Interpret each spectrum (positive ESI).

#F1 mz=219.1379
strong (>30%): 91.054 [C7H7+] 117.070 [C9H9+] 131.086 [C10H11+] 141.070 [C11H9+] 157.101 [C12H13+] 159.117 [C12H15+] 173.133 [C13H17+] 183.117 [C14H15+] 201.127 [C14H17O+] 219.138 [C14H19O2+ precursor]
medium (5-30%): 67.055 [C5H7+] 79.054 [C6H7+] 105.070 [C8H9+] 119.086 [C9H11+] 123.080 [C8H11O+] 135.080 [C9H11O+] 145.101 [C11H13+] 155.085 [C12H11+]
Result: The ion is C14H19O2+. Eluted at 244 s.

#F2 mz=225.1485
strong (>30%): 91.054 [C7H7+] 95.049 [C6H7O+] 105.070 [C8H9+] 119.086 [C9H11+] 121.101 [C9H13+] 133.101 [C10H13+] 147.117 [C11H15+] 157.101 [C12H13+] 175.112 [C12H15O+]
medium (5-30%): 67.055 [C5H7+] 69.070 [C5H9+] 79.054 [C6H7+] 81.070 [C6H9+] 93.070 [C7H9+] 129.070 [C10H9+] 131.086 [C10H11+] 149.097 [C10H13O+] 184.025
Result: C13H21O3+; most likely C13H20O3 as [M+H]+. No structure assigned. Eluted at 254 s.

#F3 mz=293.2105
strong (>30%): 219.175 [C15H23O+]
medium (5-30%): 57.034 [C3H5O+] 67.055 [C5H7+] 81.070 [C6H9+] 83.086 [C6H11+] 91.054 [C7H7+] 93.070 [C7H9+] 95.049 [C6H7O+] 95.086 [C7H11+] 105.070 [C8H9+] 107.086 [C8H11+] 119.086 [C9H11+] 131.086 [C10H11+] 133.101 [C10H13+] 145.101 [C11H13+] 149.096 [C10H13O+] 275.200 [C18H27O2+] 293.211 [C18H29O3+ precursor]
Result: The ion is C18H29O3+. May be an in-source fragment. Eluted at 255 s.

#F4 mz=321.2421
strong (>30%): 321.242 [C20H33O3+ precursor]
medium (5-30%): 67.055 [C5H7+] 69.070 [C5H9+] 81.070 [C6H9+] 83.086 [C6H11+] 91.054 [C7H7+] 93.070 [C7H9+] 95.086 [C7H11+] 105.070 [C8H9+] 107.086 [C8H11+] 109.101 [C8H13+] 119.086 [C9H11+] 121.101 [C9H13+] 133.101 [C10H13+] 149.096 [C10H13O+] 151.112 [C10H15O+] 289.216 [C19H29O2+] 303.231 [C20H31O2+]
Result: The ion is C20H33O3+. Eluted at 266 s.

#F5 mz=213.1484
strong (>30%): 67.055 [C5H7+] 79.054 [C6H7+] 81.070 [C6H9+] 93.070 [C7H9+] 107.085 [C8H11+] 149.133 [C11H17+]
medium (5-30%): 69.070 [C5H9+] 83.086 [C6H11+] 88.076 91.054 [C7H7+] 95.086 [C7H11+] 121.101 [C9H13+] 131.086 [C10H11+] 133.101 [C10H13+] 135.116 [C10H15+] 149.940 159.118 [C12H15+] 195.138 [C12H19O2+]
Result: The ion is C12H21O3+. Eluted at 236 s.

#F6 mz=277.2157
strong (>30%): 57.034 [C3H5O+] 79.054 [C6H7+] 81.070 [C6H9+] 91.054 [C7H7+] 93.070 [C7H9+] 105.070 [C8H9+] 107.086 [C8H11+] 119.086 [C9H11+] 121.101 [C9H13+] 131.086 [C10H11+] 133.101 [C10H13+] 147.081 [C10H11O+] 147.117 [C11H15+] 161.096 [C11H13O+] 171.117 178.131 189.128 [C13H17O+] 277.216 [C18H29O2+ precursor]
Result: The ion is C18H29O2+. Eluted at 258 s.

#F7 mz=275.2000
strong (>30%): 105.070 [C8H9+] 133.101 [C10H13+] 275.200 [C18H27O2+ precursor]
medium (5-30%): 67.055 [C5H7+] 71.086 [C5H11+] 81.070 [C6H9+] 91.054 [C7H7+] 93.070 [C7H9+] 95.086 [C7H11+] 119.086 [C9H11+] 121.101 [C9H13+] 131.086 [C10H11+] 145.101 [C11H13+] 147.117 [C11H15+] 159.117 [C12H15+] 161.096 [C11H13O+] 235.169 [C15H23O2+] 257.190 [C18H25O+]
Result: The ion is C18H27O2+. Class: Fatty Acyls. Eluted at 263 s.

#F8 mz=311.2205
strong (>30%): 137.096 [C9H13O+] 261.185 [C17H25O2+] 279.194 [C17H27O3+] 293.211 [C18H29O3+]
medium (5-30%): 71.049 [C4H7O+] 73.029 [C3H5O2+] 81.070 [C6H9+] 89.060 93.070 [C7H9+] 95.085 [C7H11+] 107.085 [C8H11+] 109.101 [C8H13+] 133.101 [C10H13+] 135.044 [C8H7O2+] 149.096 [C10H13O+] 181.159 [C12H21O+] 233.190 [C16H25O+] 251.202 [C16H27O2+]
Result: The ion is C18H31O4+. Eluted at 267 s.

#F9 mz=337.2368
strong (>30%): 149.096 [C10H13O+] 305.210 [C19H29O3+]
medium (5-30%): 81.070 [C6H9+] 93.070 [C7H9+] 95.086 [C7H11+] 97.065 [C6H9O+] 107.086 [C8H11+] 109.101 [C8H13+] 119.085 [C9H11+] 121.101 [C9H13+] 135.080 [C9H11O+] 137.096 [C9H13O+] 163.112 [C11H15O+] 177.127 [C12H17O+] 189.127 [C13H17O+] 273.185 [C18H25O2+] 275.200 [C18H27O2+] 306.214
Result: The ion is C20H33O4+. Eluted at 259 s.

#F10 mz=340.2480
strong (>30%): 67.055 [C5H7+] 69.070 [C5H9+] 79.054 [C6H7+] 81.070 [C6H9+] 91.054 [C7H7+] 93.070 [C7H9+] 95.086 [C7H11+] 105.070 [C8H9+] 107.086 [C8H11+] 117.070 [C9H9+] 119.086 [C9H11+] 123.080 [C8H11O+] 131.086 [C10H11+] 133.101 [C10H13+] 145.101 [C11H13+] 149.096 [C10H13O+] 161.096 [C11H13O+] 175.112 [C12H15O+]
Result: C19H34NO4+; most likely C19H30O4 as [M+NH4]+. No structure assigned. Eluted at 251 s.

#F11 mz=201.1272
strong (>30%): 117.070 [C9H9+] 157.101 [C12H13+] 183.117 [C14H15+] 201.127 [C14H17O+ precursor]
medium (5-30%): 67.055 [C5H7+] 83.049 [C5H7O+] 91.054 [C7H7+] 119.086 [C9H11+] 128.143 129.070 [C10H9+] 131.086 [C10H11+] 141.070 [C11H9+] 145.065 [C10H9O+] 145.101 [C11H13+] 155.086 [C12H11+] 173.132 [C13H17+]
weak (<5%): 79.054 [C6H7+] 159.117 [C12H15+]
Result: The ion is C14H17O+. Eluted at 247 s.

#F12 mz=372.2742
strong (>30%): 89.060 137.059 [C8H9O2+] 277.179 [C17H25O3+] 295.190 [C17H27O4+] 313.146
medium (5-30%): 67.055 [C5H7+] 69.070 [C5H9+] 73.029 [C3H5O2+] 81.070 [C6H9+] 93.070 [C7H9+] 95.085 [C7H11+] 105.070 [C8H9+] 119.085 [C9H11+] 123.080 [C8H11O+] 133.086 133.101 [C10H13+] 145.102 [C11H13+] 331.157
Result: C20H38NO5+; most likely C20H34O5 as [M+NH4]+. No structure assigned. Eluted at 243 s.

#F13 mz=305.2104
strong (>30%): 137.060 [C8H9O2+]
medium (5-30%): 81.070 [C6H9+] 95.085 [C7H11+] 109.065 [C7H9O+] 111.044 [C6H7O2+] 147.117 [C11H15+] 161.096 [C11H13O+] 305.210 [C19H29O3+ precursor]
weak (<5%): 67.055 [C5H7+] 107.085 109.101 [C8H13+] 119.086 125.060 [C7H9O2+] 133.101 138.063 161.133 [C12H17+] 175.112 [C12H15O+] 259.205 [C18H27O+]
Result: The ion is C19H29O3+. Eluted at 236 s.

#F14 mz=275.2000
strong (>30%): 91.054 [C7H7+] 119.086 [C9H11+] 133.101 [C10H13+] 275.200 [C18H27O2+ precursor]
medium (5-30%): 67.055 [C5H7+] 79.054 [C6H7+] 81.070 [C6H9+] 93.070 [C7H9+] 95.086 [C7H11+] 105.070 [C8H9+] 107.085 [C8H11+] 117.070 [C9H9+] 131.086 [C10H11+] 145.101 [C11H13+] 147.117 [C11H15+] 159.117 [C12H15+] 161.133 [C12H17+] 173.133 [C13H17+]
Result: The ion is C18H27O2+. Class: Fatty Acyls. Eluted at 234 s.

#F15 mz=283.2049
strong (>30%): 169.101 [C13H13+] 265.195 [C20H25+] 283.205 [C20H27O+ precursor]
medium (5-30%): 71.086 [C5H11+] 89.060 99.080 [C6H11O+] 129.070 [C10H9+] 141.070 [C11H9+] 141.127 [C9H17O+] 155.086 [C12H11+] 167.086 [C13H11+] 171.117 [C13H15+] 181.101 [C14H13+] 195.117 [C15H15+] 199.112 [C14H15O+] 199.148 [C15H19+] 209.133 [C16H17+] 239.179 [C18H23+]
Result: The ion is C20H27O+. Eluted at 245 s.

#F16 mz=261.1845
strong (>30%): 91.054 [C7H7+] 95.086 [C7H11+] 105.070 [C8H9+] 119.086 [C9H11+] 131.086 [C10H11+] 133.101 [C10H13+] 145.101 [C11H13+] 169.101 187.112 [C13H15O+] 187.148 [C14H19+] 211.148 [C16H19+] 229.159 [C16H21O+] 261.185 [C17H25O2+ precursor]
medium (5-30%): 81.070 [C6H9+] 93.070 [C7H9+] 117.070 [C9H9+] 159.117 [C12H15+] 185.132 [C14H17+]
Result: The ion is C17H25O2+. Eluted at 254 s.

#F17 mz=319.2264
strong (>30%): 67.055 [C5H7+] 79.054 [C6H7+] 81.070 [C6H9+] 85.101 [C6H13+] 91.054 [C7H7+] 93.070 [C7H9+] 105.070 [C8H9+] 107.085 [C8H11+] 109.101 [C8H13+] 113.096 [C7H13O+] 129.070 [C10H9+] 131.086 [C10H11+] 133.101 [C10H13+] 165.127 [C11H17O+] 169.122 [C10H17O2+] 171.117 [C13H15+] 189.127 [C13H17O+] 301.215 [C20H29O2+]
Result: The ion is C20H31O3+. Eluted at 239 s.

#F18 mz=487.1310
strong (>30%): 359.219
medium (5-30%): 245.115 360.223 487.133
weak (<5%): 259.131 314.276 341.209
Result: Unknown. Eluted at 261 s.

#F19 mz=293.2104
strong (>30%): 137.096 [C9H13O+] 261.185 [C17H25O2+] 275.200 [C18H27O2+] 293.211 [C18H29O3+ precursor]
medium (5-30%): 81.070 [C6H9+] 93.070 [C7H9+] 95.049 [C6H7O+] 95.085 [C7H11+] 105.070 [C8H9+] 107.085 [C8H11+] 109.101 [C8H13+] 119.086 [C9H11+] 121.101 [C9H13+] 133.101 [C10H13+] 147.117 [C11H15+] 149.096 [C10H13O+] 163.112 [C11H15O+] 221.118 [C13H17O3+]
Result: The ion is C18H29O3+. Eluted at 266 s.

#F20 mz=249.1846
strong (>30%): 93.070 [C7H9+]
medium (5-30%): 67.055 [C5H7+] 79.054 [C6H7+] 81.070 [C6H9+] 91.054 [C7H7+] 95.049 [C6H7O+] 95.085 [C7H11+] 107.086 [C8H11+] 119.086 [C9H11+] 121.101 [C9H13+] 131.085 [C10H11+] 133.101 [C10H13+] 135.117 [C10H15+] 175.148 [C13H19+] 199.148 [C15H19+] 217.159 [C15H21O+] 249.185 [C16H25O2+ precursor]
weak (<5%): 105.070 [C8H9+]
Result: The ion is C16H25O2+. Eluted at 262 s.

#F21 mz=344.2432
strong (>30%): 137.060 [C8H9O2+] 277.179 [C17H25O3+]
medium (5-30%): 111.044 [C6H7O2+] 203.179 [C15H23+] 231.174 [C16H23O+] 249.185 [C16H25O2+] 278.183 295.190 [C17H27O4+]
weak (<5%): 81.070 95.086 135.117 147.117 149.096 161.096 163.112 175.112 213.164 309.205 [C18H29O4+]
Result: C18H34NO5+; most likely C18H30O5 as [M+NH4]+. No structure assigned. Eluted at 248 s.
Possible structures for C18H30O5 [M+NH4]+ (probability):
11-(2-methoxy-3,4-dimethyl-5-oxofuran-2-yl)undecanoic acid, COC1(CCCCCCCCCCC(=O)O)OC(=O)C(C)=C1C, p=0.21
COC(=O)CCCCCCCCCCC1(O)OC(=O)C(C)=C1C, p=0.05
methyl 13-oxo-13-(2-oxooxolan-3-yl)tridecanoate, COC(=O)CCCCCCCCCCCC(=O)C1CCOC1=O, p=0.04
none of these, p=0.70

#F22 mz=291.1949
strong (>30%): 81.070 [C6H9+] 93.070 [C7H9+] 105.070 [C8H9+] 119.086 [C9H11+] 131.086 [C10H11+] 133.065 [C9H9O+] 133.101 [C10H13+] 145.101 [C11H13+] 147.117 [C11H15+] 157.101 [C12H13+] 171.117 [C13H15+] 173.132 [C13H17+] 175.112 [C12H15O+] 255.174 [C18H23O+] 273.185 [C18H25O2+] 291.195 [C18H27O3+ precursor]
medium (5-30%): 69.070 [C5H9+] 189.127 [C13H17O+]
Result: Level 3: related to the [M+H-H2O]+ ion of Prostaglandin A1, CCCCCC(O)C=CC1C=CC(=O)C1CCCCCCC(=O)O, with -C2H4 (-28.0313 Da). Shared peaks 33, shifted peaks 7. Ion formula C18H27O3+. The link is tentative. Eluted at 233 s.

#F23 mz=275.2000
strong (>30%): 91.054 [C7H7+] 105.070 [C8H9+] 119.086 [C9H11+] 131.086 [C10H11+] 133.101 [C10H13+] 145.101 [C11H13+] 275.200 [C18H27O2+ precursor]
medium (5-30%): 67.055 [C5H7+] 79.055 [C6H7+] 81.070 [C6H9+] 93.070 [C7H9+] 95.086 [C7H11+] 117.070 [C9H9+] 147.117 [C11H15+] 159.117 [C12H15+] 161.132 [C12H17+] 173.133 [C13H17+] 257.191 [C18H25O+]
Result: The ion is C18H27O2+. Class: Fatty Acyls. Eluted at 246 s.

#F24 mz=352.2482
strong (>30%): 67.055 [C5H7+] 79.054 [C6H7+] 81.070 [C6H9+] 91.054 [C7H7+] 93.070 [C7H9+] 95.086 [C7H11+] 105.070 [C8H9+] 107.086 [C8H11+] 117.070 [C9H9+] 119.086 [C9H11+] 121.101 [C9H13+] 129.070 [C10H9+] 131.086 [C10H11+] 133.101 [C10H13+] 147.081 [C10H11O+] 149.096 [C10H13O+] 161.096 [C11H13O+] 165.091 [C10H13O2+]
Result: C20H34NO4+; most likely C20H30O4 as [M+NH4]+. No structure assigned. Eluted at 238 s.

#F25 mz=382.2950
strong (>30%): 79.054 [C6H7+] 81.070 [C6H9+] 91.054 [C7H7+] 93.070 [C7H9+] 105.070 [C8H9+] 137.060 [C8H9O2+]
medium (5-30%): 55.055 [C4H7+] 67.054 [C5H7+] 81.034 [C5H5O+] 95.086 [C7H11+] 107.085 [C8H11+] 109.065 [C7H9O+] 109.101 [C8H13+] 117.070 [C9H9+] 119.085 [C9H11+] 129.070 [C10H9+] 131.086 [C10H11+] 143.086 [C11H11+]
Result: The ion is C22H40NO4+. Eluted at 244 s.

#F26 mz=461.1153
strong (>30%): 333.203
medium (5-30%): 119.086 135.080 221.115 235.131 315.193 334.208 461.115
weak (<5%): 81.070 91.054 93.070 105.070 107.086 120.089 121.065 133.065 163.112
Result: No annotation. Eluted at 241 s.

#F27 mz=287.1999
strong (>30%): 117.070 [C9H9+] 131.086 [C10H11+] 145.101 [C11H13+] 157.101 [C12H13+] 159.117 [C12H15+] 171.117 [C13H15+] 185.096 [C13H13O+] 213.164 [C16H21+] 237.164 [C18H21+] 255.174 [C18H23O+] 287.201 [C19H27O2+ precursor]
medium (5-30%): 69.070 [C5H9+] 93.070 [C7H9+] 119.085 [C9H11+] 129.070 [C10H9+] 143.086 [C11H11+] 185.132 [C14H17+] 187.111 [C13H15O+]
Result: The ion is C19H27O2+. Eluted at 238 s.

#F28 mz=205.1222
strong (>30%): 91.054 [C7H7+] 145.101 [C11H13+] 169.101 [C13H13+] 187.112 [C13H15O+]
medium (5-30%): 67.055 [C5H7+] 81.070 [C6H9+] 105.070 [C8H9+] 113.964 117.070 [C9H9+] 131.086 [C10H11+] 141.070 [C11H9+] 143.086 [C11H11+] 159.117 [C12H15+] 170.104 177.128 [C12H17O+] 205.122 [C13H17O2+ precursor]
weak (<5%): 131.975 146.105
Result: The ion is C13H17O2+. Eluted at 266 s.

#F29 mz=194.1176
strong (>30%): 135.044 [C8H7O2+] 194.118 [C11H16NO2+ precursor]
medium (5-30%): 58.066 [C3H8N+]
weak (<5%): 67.055 81.070 [C6H9+] 89.060 91.054 93.070 95.049 95.085 107.049 [C7H7O+] 121.101 133.101 135.116 136.047
Result: The ion is C11H16NO2+. Eluted at 264 s.
Possible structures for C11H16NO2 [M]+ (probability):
(4-carboxyphenyl)methyl-trimethylazanium, C[N+](C)(C)Cc1ccc(C(=O)O)cc1, p=0.30
none of these, p=0.70

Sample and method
Source given for the study: environmental samples
Instrument: Q Exactive
Preparation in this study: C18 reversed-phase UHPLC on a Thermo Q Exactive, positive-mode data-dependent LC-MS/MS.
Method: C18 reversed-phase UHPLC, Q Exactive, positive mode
Project: EMP 500 Metabolomics
MassIVE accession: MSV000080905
